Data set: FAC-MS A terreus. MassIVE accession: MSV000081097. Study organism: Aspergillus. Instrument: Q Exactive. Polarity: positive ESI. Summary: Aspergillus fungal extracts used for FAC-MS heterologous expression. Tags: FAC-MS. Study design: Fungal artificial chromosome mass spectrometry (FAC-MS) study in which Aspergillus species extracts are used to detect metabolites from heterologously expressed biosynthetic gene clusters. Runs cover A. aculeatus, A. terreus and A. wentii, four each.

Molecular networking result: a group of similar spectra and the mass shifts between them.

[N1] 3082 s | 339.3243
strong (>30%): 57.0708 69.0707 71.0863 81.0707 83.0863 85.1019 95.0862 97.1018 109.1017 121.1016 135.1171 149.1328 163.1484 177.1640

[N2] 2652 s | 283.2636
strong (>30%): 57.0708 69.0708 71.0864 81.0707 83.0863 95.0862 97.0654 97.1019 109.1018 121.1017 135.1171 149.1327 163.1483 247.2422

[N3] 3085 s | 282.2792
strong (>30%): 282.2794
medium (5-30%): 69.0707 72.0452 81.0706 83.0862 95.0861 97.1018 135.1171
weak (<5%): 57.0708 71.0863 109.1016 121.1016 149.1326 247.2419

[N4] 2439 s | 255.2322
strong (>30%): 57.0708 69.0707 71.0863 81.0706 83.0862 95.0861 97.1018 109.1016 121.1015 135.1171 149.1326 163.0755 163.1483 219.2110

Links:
N1 = N2 +C4H8 (56.0607)
N2 = N4 +C2H4 (28.0314)
N2 = N3 +O -HN (0.9844)

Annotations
N1: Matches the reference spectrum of FA 22:1: C22H42O2, ion [M+H]+. (fatty acid)
N2: Fragment formulas: 95.0862 C7H11+, 69.0708 C5H9+. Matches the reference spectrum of FA 18:1: C18H34O2, ion [M+H]+. The chain is known only by its carbons and double bonds.
N4: Lipid FA 16:1 (C16H30O2, [M+H]+), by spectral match. Class: fatty acid.
N3: Propagated from N2 (+HN -O): C18H35NO as [M+H]+. Suggests O replaced by NH (such as acid to amide).
